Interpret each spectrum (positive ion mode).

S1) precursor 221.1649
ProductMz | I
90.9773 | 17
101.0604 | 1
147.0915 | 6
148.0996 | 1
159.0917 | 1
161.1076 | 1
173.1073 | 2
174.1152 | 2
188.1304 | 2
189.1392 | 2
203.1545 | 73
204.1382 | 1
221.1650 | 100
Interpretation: Ion C13H21N2O+, likely [M+H]+ of C13H20N2O; structure open. Elutes at 4.2 min.
Peak formulas, by exact mass: m/z 221.1650 C13H21N2O+ precursor | m/z 203.1545 C13H19N2+ (H2O lost) | m/z 147.0915 C9H11N2+ (C4H10O lost)

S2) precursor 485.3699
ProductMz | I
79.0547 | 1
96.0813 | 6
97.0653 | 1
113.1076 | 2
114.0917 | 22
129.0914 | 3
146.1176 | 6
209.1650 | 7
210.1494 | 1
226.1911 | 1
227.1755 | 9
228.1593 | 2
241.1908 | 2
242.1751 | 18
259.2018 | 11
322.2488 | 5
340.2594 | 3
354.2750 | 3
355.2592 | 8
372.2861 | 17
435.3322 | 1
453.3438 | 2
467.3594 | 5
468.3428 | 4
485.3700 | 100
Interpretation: Ion C25H49N4O5+, likely [M+H]+ of C25H48N4O5; structure open. Likely class: Carboxylic acids and derivatives. Elutes at 4.7 min.
Chance of each structure for C25H48N4O5 [M+H]+: 21% COC(=O)CCCCCNC(=O)CCCCCNC(=O)CCCCCNC(=O)CCCCCN (in silico) | 79% not listed
Peak formulas, by exact mass: m/z 485.3700 C25H49N4O5+ precursor | m/z 468.3428 C25H46N3O5+ (NH3 lost) | m/z 467.3594 C25H47N4O4+ (H2O lost) | m/z 453.3438 C24H45N4O4+ (CH4O lost) | m/z 372.2861 C19H38N3O4+ | m/z 355.2592 C19H35N2O4+ | m/z 354.2750 C19H36N3O3+ | m/z 340.2594 C18H34N3O3+ | m/z 322.2488 C18H32N3O2+ | m/z 259.2018 C13H27N2O3+ | m/z 242.1751 C13H24NO3+ | m/z 241.1908 C13H25N2O2+ | m/z 228.1593 C12H22NO3+ | m/z 227.1755 C12H23N2O2+ | m/z 226.1911 C12H24N3O+ | m/z 209.1650 C12H21N2O+ | m/z 146.1176 C7H16NO2+ | m/z 129.0914 C7H13O2+ | m/z 114.0917 C6H12NO+ | m/z 113.1076 C6H13N2+ | m/z 96.0813 C6H10N+

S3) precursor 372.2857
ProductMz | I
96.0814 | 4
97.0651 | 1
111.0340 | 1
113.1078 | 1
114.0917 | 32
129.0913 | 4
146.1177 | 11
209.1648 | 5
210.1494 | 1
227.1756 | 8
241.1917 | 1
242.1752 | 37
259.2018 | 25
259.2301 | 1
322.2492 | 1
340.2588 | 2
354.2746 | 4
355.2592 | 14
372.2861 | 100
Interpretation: Ion C19H38N3O4+, likely [M+H]+ of C19H37N3O4; structure open. Elutes at 4.2 min.
Chance of each structure for C19H37N3O4 [M+H]+: 21% COC(=O)CCCCCNC(=O)CCCCCNC(=O)CCCCCN (in silico) | 79% not listed
Peak formulas, by exact mass: m/z 372.2861 C19H38N3O4+ precursor | m/z 355.2592 C19H35N2O4+ (NH3 lost) | m/z 354.2746 C19H36N3O3+ (H2O lost) | m/z 259.2018 C13H27N2O3+ | m/z 242.1752 C13H24NO3+ | m/z 227.1756 C12H23N2O2+ | m/z 209.1648 C12H21N2O+ | m/z 146.1177 C7H16NO2+ | m/z 129.0913 C7H13O2+ | m/z 114.0917 C6H12NO+ | m/z 96.0814 C6H10N+

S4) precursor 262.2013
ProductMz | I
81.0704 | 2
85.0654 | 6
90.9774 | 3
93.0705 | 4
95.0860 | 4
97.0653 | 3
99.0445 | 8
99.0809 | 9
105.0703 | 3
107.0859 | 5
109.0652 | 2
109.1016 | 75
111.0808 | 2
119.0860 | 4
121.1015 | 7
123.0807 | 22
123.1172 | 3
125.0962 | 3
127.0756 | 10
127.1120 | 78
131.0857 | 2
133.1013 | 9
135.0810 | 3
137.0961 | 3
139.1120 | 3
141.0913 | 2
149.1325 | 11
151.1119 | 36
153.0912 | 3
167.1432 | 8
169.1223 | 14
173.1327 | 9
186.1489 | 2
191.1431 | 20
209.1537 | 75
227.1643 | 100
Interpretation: Ion C13H28NO4+, likely [M+NH4]+ of C13H24O4; structure open. Elutes at 4.7 min.
Chance of each structure for C13H24O4 [M+NH4]+: 11% CC(=O)CCC(O)C1(C)CCC(C(C)(C)O)O1 | 89% not listed
Peak formulas, by exact mass: m/z 227.1643 C13H23O3+ (H2O + NH3 lost) | m/z 209.1537 C13H21O2+ (2 H2O + NH3 lost) | m/z 191.1431 C13H19O+ (H9NO3 lost) | m/z 173.1327 C13H17+ (H11NO4 lost) | m/z 169.1223 C10H17O2+ (C3H11NO2 lost) | m/z 167.1432 C11H19O+ (C2H9NO3 lost) | m/z 151.1119 C10H15O+ | m/z 149.1325 C11H17+ | m/z 133.1013 C10H13+ | m/z 127.1120 C8H15O+ | m/z 127.0756 C7H11O2+ | m/z 123.0807 C8H11O+ | m/z 121.1015 C9H13+ | m/z 109.1016 C8H13+ | m/z 107.0859 C8H11+ | m/z 99.0809 C6H11O+ | m/z 99.0445 C5H7O2+ | m/z 95.0860 C7H11+ | m/z 93.0705 C7H9+ | m/z 85.0654 C5H9O+

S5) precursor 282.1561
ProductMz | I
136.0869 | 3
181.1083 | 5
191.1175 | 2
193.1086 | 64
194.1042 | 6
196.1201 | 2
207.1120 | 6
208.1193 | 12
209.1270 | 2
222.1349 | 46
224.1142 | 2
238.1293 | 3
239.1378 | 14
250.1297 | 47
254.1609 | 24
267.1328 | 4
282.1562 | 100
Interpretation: Ion C12H20N5O3+, likely [M+H]+ of C12H19N5O3; structure open. Elutes at 4.8 min.
Peak formulas, by exact mass: m/z 282.1562 C12H20N5O3+ precursor | m/z 254.1609 C11H20N5O2+ (CO lost) | m/z 250.1297 C11H16N5O2+ (CH4O lost) | m/z 239.1378 C10H17N5O2+• | m/z 222.1349 C10H16N5O+ (C2H4O2 lost) | m/z 208.1193 C9H14N5O+ (C3H6O2 lost) | m/z 194.1042 C8H12N5O+ (C4H8O2 lost) | m/z 193.1086 C9H13N4O+ (C3H7NO2 lost) | m/z 181.1083 C8H13N4O+ | m/z 136.0869 C7H10N3+

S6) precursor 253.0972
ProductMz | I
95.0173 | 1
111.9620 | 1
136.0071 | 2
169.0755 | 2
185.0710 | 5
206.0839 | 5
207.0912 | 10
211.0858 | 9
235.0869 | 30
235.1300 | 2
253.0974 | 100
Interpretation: Ion C15H13N2O2+, likely [M+H]+ of C15H12N2O2; structure open. Elutes at 4.4 min.
Chance of each structure for C15H12N2O2 [M+H]+: 12% 3-(1H-perimidin-2-yl)but-2-enoic acid, CC(=CC(=O)O)C1=Nc2cccc3cccc(c23)N1 | 9% CC(=O)c1cc2c([nH]c3ccccc32)c(C(C)=O)n1 (in silico) | 79% not listed
Peak formulas, by exact mass: m/z 253.0974 C15H13N2O2+ precursor | m/z 235.0869 C15H11N2O+ (H2O lost) | m/z 206.0839 C14H10N2+• | m/z 185.0710 C11H9N2O+ (C4H4O lost)

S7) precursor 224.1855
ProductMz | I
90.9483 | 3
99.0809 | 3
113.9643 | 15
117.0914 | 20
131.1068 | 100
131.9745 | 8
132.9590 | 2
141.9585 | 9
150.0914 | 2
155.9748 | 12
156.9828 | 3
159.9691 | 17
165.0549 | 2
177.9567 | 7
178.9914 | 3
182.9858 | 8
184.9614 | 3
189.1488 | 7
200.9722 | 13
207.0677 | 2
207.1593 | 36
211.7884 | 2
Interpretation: Ion C10H26NO4+, likely [M+NH4]+ of C10H22O4; structure open. Likely class: Organooxygen compounds. Elutes at 4.5 min.
Chance of each structure for C10H22O4 [M+NH4]+: 14% COCC(C)OCC(C)OCC(C)O | 5% 3-[3-(3-methoxypropoxy)propoxy]propan-1-ol, COCCCOCCCOCCCO | 81% not listed
Peak formulas, by exact mass: m/z 207.1593 C10H23O4+ (NH3 lost) | m/z 189.1488 C10H21O3+ (H2O + NH3 lost) | m/z 131.1068 C7H15O2+ (C3H11NO2 lost) | m/z 117.0914 C6H13O2+

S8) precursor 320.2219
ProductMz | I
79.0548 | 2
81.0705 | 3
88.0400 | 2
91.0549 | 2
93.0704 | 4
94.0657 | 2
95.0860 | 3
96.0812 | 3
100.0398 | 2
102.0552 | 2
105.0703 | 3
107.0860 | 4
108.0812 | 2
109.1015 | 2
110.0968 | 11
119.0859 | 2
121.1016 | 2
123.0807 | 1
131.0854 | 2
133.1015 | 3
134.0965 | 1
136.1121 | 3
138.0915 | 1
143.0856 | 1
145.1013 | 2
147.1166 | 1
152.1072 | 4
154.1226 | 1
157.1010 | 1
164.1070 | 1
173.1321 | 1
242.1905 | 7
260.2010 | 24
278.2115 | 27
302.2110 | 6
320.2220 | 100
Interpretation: The ion is C19H30NO3+. Elutes at 4.6 min.
Peak formulas, by exact mass: m/z 320.2220 C19H30NO3+ precursor | m/z 302.2110 C19H28NO2+ (H2O lost) | m/z 278.2115 C17H28NO2+ (C2H2O lost) | m/z 260.2010 C17H26NO+ (C2H4O2 lost) | m/z 242.1905 C17H24N+ (C2H6O3 lost) | m/z 154.1226 C9H16NO+ | m/z 152.1072 C9H14NO+ | m/z 147.1166 C11H15+ | m/z 145.1013 C11H13+ | m/z 143.0856 C11H11+ | m/z 138.0915 C8H12NO+ | m/z 136.1121 C9H14N+ | m/z 133.1015 C10H13+ | m/z 131.0854 C10H11+ | m/z 123.0807 C8H11O+ | m/z 121.1016 C9H13+ | m/z 119.0859 C9H11+ | m/z 110.0968 C7H12N+ | m/z 109.1015 C8H13+ | m/z 108.0812 C7H10N+ | m/z 107.0860 C8H11+ | m/z 105.0703 C8H9+ | m/z 102.0552 C4H8NO2+ | m/z 100.0398 C4H6NO2+ | m/z 96.0812 C6H10N+ | m/z 95.0860 C7H11+ | m/z 94.0657 C6H8N+ | m/z 93.0704 C7H9+ | m/z 91.0549 C7H7+ | m/z 88.0400 C3H6NO2+ | m/z 81.0705 C6H9+ | m/z 79.0548 C6H7+

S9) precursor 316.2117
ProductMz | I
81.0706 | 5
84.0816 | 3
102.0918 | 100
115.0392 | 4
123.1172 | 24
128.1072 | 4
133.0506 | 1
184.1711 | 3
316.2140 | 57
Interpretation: Ion C16H30NO5+, likely [M+H]+ of C16H29NO5; structure open. Likely class: Fatty Acyls. Elutes at 3.3 min.
Chance of each structure for C16H29NO5 [M+H]+: 11% COC(=O)CCC(=O)OCCN1C(C)(C)CC(O)CC1(C)C | 3% CC1(C)CC(OC(=O)CCCC(=O)O)CC(C)(C)N1CCO (in silico) | 3% COC(=O)CCC(=O)OC1CC(C)(C)N(CCO)C(C)(C)C1 (in silico) | 83% not listed
Peak formulas, by exact mass: m/z 316.2140 C16H30NO5+ precursor | m/z 128.1072 C7H14NO+ | m/z 123.1172 C9H15+ | m/z 115.0392 C5H7O3+ | m/z 102.0918 C5H12NO+ | m/z 81.0706 C6H9+

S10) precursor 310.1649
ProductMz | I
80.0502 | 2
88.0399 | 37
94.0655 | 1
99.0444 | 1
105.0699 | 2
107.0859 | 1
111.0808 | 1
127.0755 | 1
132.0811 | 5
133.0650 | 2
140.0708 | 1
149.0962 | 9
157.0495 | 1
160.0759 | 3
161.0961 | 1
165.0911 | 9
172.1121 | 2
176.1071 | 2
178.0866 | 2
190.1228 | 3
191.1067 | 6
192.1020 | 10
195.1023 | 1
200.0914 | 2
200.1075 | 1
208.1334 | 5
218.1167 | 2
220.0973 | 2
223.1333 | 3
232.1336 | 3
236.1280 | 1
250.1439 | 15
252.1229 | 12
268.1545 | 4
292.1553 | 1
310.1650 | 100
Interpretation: The ion is C16H24NO5+. Elutes at 3.3 min.
Peak formulas, by exact mass: m/z 310.1650 C16H24NO5+ precursor | m/z 268.1545 C14H22NO4+ (C2H2O lost) | m/z 252.1229 C13H18NO4+ (C3H6O lost) | m/z 250.1439 C14H20NO3+ (C2H4O2 lost) | m/z 232.1336 C14H18NO2+ (C2H6O3 lost) | m/z 223.1333 C13H19O3+ (C3H5NO2 lost) | m/z 220.0973 C12H14NO3+ (C4H10O2 lost) | m/z 208.1334 C12H18NO2+ | m/z 200.0914 C9H14NO4+ | m/z 192.1020 C11H14NO2+ | m/z 191.1067 C12H15O2+ | m/z 190.1228 C12H16NO+ | m/z 178.0866 C10H12NO2+ | m/z 176.1071 C11H14NO+ | m/z 172.1121 C12H14N+ | m/z 165.0911 C10H13O2+ | m/z 160.0759 C10H10NO+ | m/z 149.0962 C10H13O+ | m/z 133.0650 C9H9O+ | m/z 132.0811 C9H10N+ | m/z 105.0699 C8H9+ | m/z 88.0399 C3H6NO2+ | m/z 80.0502 C5H6N+

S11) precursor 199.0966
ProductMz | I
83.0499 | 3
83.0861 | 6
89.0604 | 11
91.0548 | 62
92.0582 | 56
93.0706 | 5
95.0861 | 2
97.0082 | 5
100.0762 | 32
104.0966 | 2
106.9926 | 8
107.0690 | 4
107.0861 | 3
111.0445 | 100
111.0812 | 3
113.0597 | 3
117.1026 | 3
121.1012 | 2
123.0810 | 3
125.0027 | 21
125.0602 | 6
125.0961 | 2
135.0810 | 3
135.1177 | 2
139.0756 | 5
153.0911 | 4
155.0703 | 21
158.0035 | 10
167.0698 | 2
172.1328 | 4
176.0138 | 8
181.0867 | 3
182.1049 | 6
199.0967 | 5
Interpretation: The ion is C10H15O4+. Elutes at 4.5 min.
Peak formulas, by exact mass: m/z 199.0967 C10H15O4+ precursor | m/z 155.0703 C8H11O3+ (C2H4O lost) | m/z 139.0756 C8H11O2+ (C2H4O2 lost) | m/z 125.0602 C7H9O2+ (C3H6O2 lost) | m/z 111.0445 C6H7O2+ (C4H8O2 lost) | m/z 93.0706 C7H9+ | m/z 91.0548 C7H7+ | m/z 89.0604 C4H9O2+ | m/z 83.0861 C6H11+

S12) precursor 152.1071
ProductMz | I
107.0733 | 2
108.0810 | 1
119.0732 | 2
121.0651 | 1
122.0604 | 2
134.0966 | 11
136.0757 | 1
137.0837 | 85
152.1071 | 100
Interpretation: Ion C9H14NO+, likely [M+H]+ of C9H13NO; structure open. Elutes at 2.4 min.
Peak formulas, by exact mass: m/z 152.1071 C9H14NO+ precursor | m/z 137.0837 C8H11NO+• | m/z 134.0966 C9H12N+ (H2O lost)

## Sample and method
Source given for the study: environmental samples
Instrument: Q Exactive
Run details: method: acidic mobile phase; setting: surface seawater, pier; material: seawater dissolved organic matter
Project: 2D-DOM I
Tags: DOM, Metabolomics, Non-targted Metabolomics
